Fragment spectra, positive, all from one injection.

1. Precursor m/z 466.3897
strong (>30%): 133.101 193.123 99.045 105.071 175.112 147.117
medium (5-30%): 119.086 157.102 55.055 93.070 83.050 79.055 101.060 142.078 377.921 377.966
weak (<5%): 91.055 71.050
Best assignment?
Ion formula C28H52NO4+; adduct and structure open. It comes off at 436 s.
Peak formulas, by exact mass: 193.123 C12H17O2+; 175.112 C12H15O+; 157.102 C12H13+; 147.117 C11H15+; 142.078 C11H10+•; 119.086 C9H11+; 105.071 C8H9+; 101.060 C5H9O2+; 99.045 C5H7O2+; 93.070 C7H9+; 91.055 C7H7+; 83.050 C5H7O+; 79.055 C6H7+; 71.050 C4H7O+; 55.055 C4H7+

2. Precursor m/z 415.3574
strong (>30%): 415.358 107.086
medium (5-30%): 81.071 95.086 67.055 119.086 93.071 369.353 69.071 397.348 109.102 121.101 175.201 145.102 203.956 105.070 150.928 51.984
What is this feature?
Ion formula C28H47O2+; adduct and structure open. It comes off at 431 s.
Peak formulas, by exact mass: 415.358 C28H47O2+ (precursor); 397.348 C28H45O+ loss of H2O; 369.353 C27H45+ loss of CH2O2; 145.102 C11H13+; 119.086 C9H11+; 109.102 C8H13+; 107.086 C8H11+; 105.070 C8H9+; 95.086 C7H11+; 93.071 C7H9+; 81.071 C6H9+; 69.071 C5H9+; 67.055 C5H7+

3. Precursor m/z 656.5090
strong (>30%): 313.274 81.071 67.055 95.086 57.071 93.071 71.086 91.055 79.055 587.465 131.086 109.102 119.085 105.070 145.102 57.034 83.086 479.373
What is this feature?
Likely formula C37H66O8 ([M+NH4]+, ion C37H70NO8+). It comes off at 416 s.
Peak formulas, by exact mass: 479.373 C29H51O5+; 313.274 C19H37O3+; 145.102 C11H13+; 131.086 C10H11+; 119.085 C9H11+; 109.102 C8H13+; 105.070 C8H9+; 95.086 C7H11+; 93.071 C7H9+; 91.055 C7H7+; 83.086 C6H11+; 81.071 C6H9+; 79.055 C6H7+; 71.086 C5H11+; 67.055 C5H7+; 57.071 C4H9+; 57.034 C3H5O+

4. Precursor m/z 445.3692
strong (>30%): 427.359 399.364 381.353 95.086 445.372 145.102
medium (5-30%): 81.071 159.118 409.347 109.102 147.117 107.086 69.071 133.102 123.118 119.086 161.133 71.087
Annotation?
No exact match. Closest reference: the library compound, CC(C)CCCC(C)C1CCC2C3CC4OC45CC(O)CCC5(C)C3CCC12C ([M+H]+ 403.3571), shifted by +42.0106 (+C2H2O). Ion C29H49O3+, neutral C29H48O3. The scaffold is a hypothesis. It comes off at 413 s.
Peak formulas, by exact mass: 445.372 C29H49O3+ (precursor); 427.359 C29H47O2+ loss of H2O; 409.347 C29H45O+ loss of 2 H2O; 161.133 C12H17+; 159.118 C12H15+; 147.117 C11H15+; 145.102 C11H13+; 123.118 C9H15+; 119.086 C9H11+; 109.102 C8H13+; 107.086 C8H11+; 95.086 C7H11+; 81.071 C6H9+; 71.087 C5H11+; 69.071 C5H9+

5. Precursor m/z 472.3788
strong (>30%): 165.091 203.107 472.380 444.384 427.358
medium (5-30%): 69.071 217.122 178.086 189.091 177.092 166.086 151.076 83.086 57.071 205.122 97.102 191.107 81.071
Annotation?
Ion formula probably C30H50NO3+. It comes off at 417 s.
Peak formulas, by exact mass: 472.380 C30H50NO3+ (precursor); 444.384 C29H50NO2+ loss of CO; 427.358 C29H47O2+ loss of CH3NO; 217.122 C14H17O2+; 205.122 C13H17O2+; 203.107 C13H15O2+; 191.107 C12H15O2+; 189.091 C12H13O2+; 178.086 C10H12NO2+; 177.092 C11H13O2+; 166.086 C9H12NO2+; 165.091 C10H13O2+; 151.076 C9H11O2+; 97.102 C7H13+; 83.086 C6H11+; 81.071 C6H9+; 69.071 C5H9+; 57.071 C4H9+

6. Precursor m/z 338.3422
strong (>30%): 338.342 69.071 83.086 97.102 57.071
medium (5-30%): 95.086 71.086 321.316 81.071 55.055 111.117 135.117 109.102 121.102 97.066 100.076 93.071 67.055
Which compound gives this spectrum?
C22H43NO, seen as [M+H]+: FA 22:1 amide. Compound class: fatty acid amide. It comes off at 418 s.
Peak formulas, by exact mass: 338.342 C22H44NO+ (precursor); 321.316 C22H41O+ loss of NH3; 135.117 C10H15+; 111.117 C8H15+; 109.102 C8H13+; 100.076 C5H10NO+; 97.102 C7H13+; 97.066 C6H9O+; 95.086 C7H11+; 93.071 C7H9+; 83.086 C6H11+; 81.071 C6H9+; 71.086 C5H11+; 69.071 C5H9+; 67.055 C5H7+; 57.071 C4H9+; 55.055 C4H7+

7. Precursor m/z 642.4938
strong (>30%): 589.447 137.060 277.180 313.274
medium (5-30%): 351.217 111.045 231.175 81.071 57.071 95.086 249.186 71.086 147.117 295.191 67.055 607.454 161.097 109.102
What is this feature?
Likely formula C36H64O8 ([M+NH4]+, ion C36H68NO8+). It comes off at 423 s.
Peak formulas, by exact mass: 589.447 C36H61O6+ loss of 2 H2O + NH3; 351.217 C20H31O5+; 313.274 C19H37O3+; 295.191 C17H27O4+; 277.180 C17H25O3+; 249.186 C16H25O2+; 231.175 C16H23O+; 161.097 C11H13O+; 147.117 C11H15+; 137.060 C8H9O2+; 111.045 C6H7O2+; 109.102 C8H13+; 95.086 C7H11+; 81.071 C6H9+; 71.086 C5H11+; 67.055 C5H7+; 57.071 C4H9+

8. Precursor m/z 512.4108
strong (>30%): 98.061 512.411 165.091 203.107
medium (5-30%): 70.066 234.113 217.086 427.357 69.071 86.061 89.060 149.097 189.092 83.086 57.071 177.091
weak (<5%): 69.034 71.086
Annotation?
Ion formula C33H54NO3+; adduct and structure open. It comes off at 432 s.
Peak formulas, by exact mass: 512.411 C33H54NO3+ (precursor); 427.357 C29H47O2+ loss of C4H7NO; 234.113 C13H16NO3+; 217.086 C13H13O3+; 203.107 C13H15O2+; 189.092 C12H13O2+; 177.091 C11H13O2+; 165.091 C10H13O2+; 149.097 C10H13O+; 98.061 C5H8NO+; 86.061 C4H8NO+; 83.086 C6H11+; 71.086 C5H11+; 70.066 C4H8N+; 69.071 C5H9+; 69.034 C4H5O+; 57.071 C4H9+

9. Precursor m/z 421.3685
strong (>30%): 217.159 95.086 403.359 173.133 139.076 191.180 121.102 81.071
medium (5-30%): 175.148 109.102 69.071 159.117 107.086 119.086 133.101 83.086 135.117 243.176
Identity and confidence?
Ion formula C27H49O3+; adduct and structure open. It comes off at 428 s.
Peak formulas, by exact mass: 403.359 C27H47O2+ loss of H2O; 217.159 C15H21O+; 191.180 C14H23+; 175.148 C13H19+; 173.133 C13H17+; 159.117 C12H15+; 139.076 C8H11O2+; 135.117 C10H15+; 119.086 C9H11+; 109.102 C8H13+; 107.086 C8H11+; 95.086 C7H11+; 83.086 C6H11+; 81.071 C6H9+; 69.071 C5H9+

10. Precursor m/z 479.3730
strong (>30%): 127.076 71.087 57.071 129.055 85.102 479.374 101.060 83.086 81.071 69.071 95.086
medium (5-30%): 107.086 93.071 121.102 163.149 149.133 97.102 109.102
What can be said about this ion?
Ion formula probably C29H51O5+. This ion alone may not settle the call. It comes off at 428 s.
Peak formulas, by exact mass: 479.374 C29H51O5+ (precursor); 163.149 C12H19+; 149.133 C11H17+; 129.055 C6H9O3+; 127.076 C7H11O2+; 109.102 C8H13+; 107.086 C8H11+; 101.060 C5H9O2+; 97.102 C7H13+; 95.086 C7H11+; 93.071 C7H9+; 85.102 C6H13+; 83.086 C6H11+; 81.071 C6H9+; 71.087 C5H11+; 69.071 C5H9+; 57.071 C4H9+

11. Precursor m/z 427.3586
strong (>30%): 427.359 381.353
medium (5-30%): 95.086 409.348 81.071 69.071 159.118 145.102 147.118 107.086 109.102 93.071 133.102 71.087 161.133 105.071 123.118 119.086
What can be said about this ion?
Ion formula C29H47O2+; adduct and structure open. It comes off at 413 s.
Peak formulas, by exact mass: 427.359 C29H47O2+ (precursor); 409.348 C29H45O+ loss of H2O; 381.353 C28H45+ loss of CH2O2; 161.133 C12H17+; 159.118 C12H15+; 147.118 C11H15+; 145.102 C11H13+; 123.118 C9H15+; 119.086 C9H11+; 109.102 C8H13+; 107.086 C8H11+; 105.071 C8H9+; 95.086 C7H11+; 93.071 C7H9+; 81.071 C6H9+; 71.087 C5H11+; 69.071 C5H9+

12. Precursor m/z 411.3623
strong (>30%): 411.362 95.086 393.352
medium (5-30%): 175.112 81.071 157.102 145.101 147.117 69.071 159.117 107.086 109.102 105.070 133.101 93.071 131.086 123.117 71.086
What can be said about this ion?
Ion formula C29H47O+; adduct and structure open. Likely class: Steroids and steroid derivatives. It comes off at 437 s.
Peak formulas, by exact mass: 411.362 C29H47O+ (precursor); 393.352 C29H45+ loss of H2O; 175.112 C12H15O+; 159.117 C12H15+; 157.102 C12H13+; 147.117 C11H15+; 145.101 C11H13+; 131.086 C10H11+; 123.117 C9H15+; 109.102 C8H13+; 107.086 C8H11+; 105.070 C8H9+; 95.086 C7H11+; 93.071 C7H9+; 81.071 C6H9+; 71.086 C5H11+; 69.071 C5H9+

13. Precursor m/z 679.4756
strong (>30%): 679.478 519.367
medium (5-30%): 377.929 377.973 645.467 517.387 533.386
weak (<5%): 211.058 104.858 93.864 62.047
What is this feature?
Likely formula C37H68O9 ([M+Na]+, ion C37H68NaO9+). It comes off at 425 s.
Peak formulas, by exact mass: 679.478 C37H68NaO9+ (precursor); 533.386 C30H54NaO6+; 519.367 C29H52NaO6+; 517.387 C30H54NaO5+; 211.058 C8H12NaO5+

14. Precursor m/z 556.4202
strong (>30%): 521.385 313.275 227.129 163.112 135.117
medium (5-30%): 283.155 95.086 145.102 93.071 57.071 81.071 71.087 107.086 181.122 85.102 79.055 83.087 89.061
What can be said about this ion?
Likely formula C31H54O7 ([M+NH4]+, ion C31H58NO7+). Likely class: Glycerolipids. It comes off at 407 s.
Peak formulas, by exact mass: 521.385 C31H53O6+ loss of H2O + NH3; 313.275 C19H37O3+; 283.155 C15H23O5+; 227.129 C12H19O4+; 181.122 C11H17O2+; 163.112 C11H15O+; 145.102 C11H13+; 135.117 C10H15+; 107.086 C8H11+; 95.086 C7H11+; 93.071 C7H9+; 85.102 C6H13+; 83.087 C6H11+; 81.071 C6H9+; 79.055 C6H7+; 71.087 C5H11+; 57.071 C4H9+

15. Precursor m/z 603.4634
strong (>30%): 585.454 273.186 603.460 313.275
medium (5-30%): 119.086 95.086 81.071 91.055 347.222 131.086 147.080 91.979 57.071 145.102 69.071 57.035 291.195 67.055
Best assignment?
Ion formula probably C37H63O6+. It comes off at 419 s.
Peak formulas, by exact mass: 603.460 C37H63O6+ (precursor); 585.454 C37H61O5+ loss of H2O; 347.222 C21H31O4+; 313.275 C19H37O3+; 291.195 C18H27O3+; 273.186 C18H25O2+; 145.102 C11H13+; 131.086 C10H11+; 119.086 C9H11+; 95.086 C7H11+; 91.055 C7H7+; 81.071 C6H9+; 69.071 C5H9+; 67.055 C5H7+; 57.071 C4H9+; 57.035 C3H5O+

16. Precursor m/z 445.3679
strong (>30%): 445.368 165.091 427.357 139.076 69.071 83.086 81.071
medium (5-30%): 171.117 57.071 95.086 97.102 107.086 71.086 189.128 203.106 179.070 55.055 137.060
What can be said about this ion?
Ion formula C29H49O3+; adduct and structure open. It comes off at 438 s.
Peak formulas, by exact mass: 445.368 C29H49O3+ (precursor); 427.357 C29H47O2+ loss of H2O; 189.128 C13H17O+; 179.070 C10H11O3+; 171.117 C13H15+; 165.091 C10H13O2+; 139.076 C8H11O2+; 137.060 C8H9O2+; 107.086 C8H11+; 97.102 C7H13+; 95.086 C7H11+; 83.086 C6H11+; 81.071 C6H9+; 71.086 C5H11+; 69.071 C5H9+; 57.071 C4H9+; 55.055 C4H7+

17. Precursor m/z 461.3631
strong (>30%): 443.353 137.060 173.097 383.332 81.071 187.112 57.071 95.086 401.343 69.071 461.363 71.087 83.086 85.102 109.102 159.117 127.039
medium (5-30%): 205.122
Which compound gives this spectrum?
Ion formula C29H49O4+; adduct and structure open. It comes off at 433 s.
Peak formulas, by exact mass: 461.363 C29H49O4+ (precursor); 443.353 C29H47O3+ loss of H2O; 401.343 C27H45O2+ loss of C2H4O2; 383.332 C27H43O+ loss of C2H6O3; 205.122 C13H17O2+; 187.112 C13H15O+; 173.097 C12H13O+; 159.117 C12H15+; 137.060 C8H9O2+; 127.039 C6H7O3+; 109.102 C8H13+; 95.086 C7H11+; 85.102 C6H13+; 83.086 C6H11+; 81.071 C6H9+; 71.087 C5H11+; 69.071 C5H9+; 57.071 C4H9+

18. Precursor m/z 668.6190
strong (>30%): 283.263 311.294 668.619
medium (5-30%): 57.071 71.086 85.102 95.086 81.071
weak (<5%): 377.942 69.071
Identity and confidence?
Ion formula probably C41H82NO5+. It comes off at 410 s.
Peak formulas, by exact mass: 668.619 C41H82NO5+ (precursor); 311.294 C20H39O2+; 283.263 C18H35O2+; 95.086 C7H11+; 85.102 C6H13+; 81.071 C6H9+; 71.086 C5H11+; 69.071 C5H9+; 57.071 C4H9+

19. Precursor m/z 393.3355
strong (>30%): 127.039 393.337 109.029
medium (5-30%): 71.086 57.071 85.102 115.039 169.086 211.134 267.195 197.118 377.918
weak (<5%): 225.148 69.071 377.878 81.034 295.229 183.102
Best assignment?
Ion formula C25H45O3+; adduct and structure open. It comes off at 437 s.
Peak formulas, by exact mass: 393.337 C25H45O3+ (precursor); 295.229 C18H31O3+ loss of C7H14; 267.195 C16H27O3+; 225.148 C13H21O3+; 211.134 C12H19O3+; 197.118 C11H17O3+; 169.086 C9H13O3+; 127.039 C6H7O3+; 115.039 C5H7O3+; 109.029 C6H5O2+; 85.102 C6H13+; 81.034 C5H5O+; 71.086 C5H11+; 69.071 C5H9+; 57.071 C4H9+

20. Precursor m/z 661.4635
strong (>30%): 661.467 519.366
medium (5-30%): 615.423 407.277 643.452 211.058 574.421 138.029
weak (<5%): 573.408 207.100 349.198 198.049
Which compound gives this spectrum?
Likely formula C37H66O8 ([M+Na]+, ion C37H66NaO8+). Likely class: Fatty Acyls. It comes off at 416 s.
Peak formulas, by exact mass: 661.467 C37H66NaO8+ (precursor); 615.423 C35H60NaO7+ loss of C2H6O; 519.366 C29H52NaO6+; 407.277 C22H40NaO5+; 211.058 C8H12NaO5+; 207.100 C10H16NaO3+
Candidates for C37H66O8 [M+Na]+, with the chance of each: CCCCCCCCCCCCCCCC(=O)OCC(O)COC(=O)CC=CCC1C(O)CC(O)C1C=CC(O)CCCCC 9%; Bullatalicin, CCCCCCCCCCC(O)C1CCC(C(O)CCC(O)C2CCC(CCCCCCCC(O)CC3=CC(C)OC3=O)O2)O1 7%; CCCCCCCCCCCCCCCC(=O)OC(CO)COC(=O)CC=CCC1C(O)CC(O)C1C=CC(O)CCCCC 5%; none of these 79%

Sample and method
Organism or sample type: Jatropha mahafalensis
Mass spectrometer: Q Exactive
Study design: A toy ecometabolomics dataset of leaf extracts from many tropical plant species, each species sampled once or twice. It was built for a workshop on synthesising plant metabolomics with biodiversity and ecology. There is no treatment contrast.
Extract: ethyl acetate (100%)
Material: leaves
Method: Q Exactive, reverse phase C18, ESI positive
Dataset: sdiv ecometabolomics toydataset
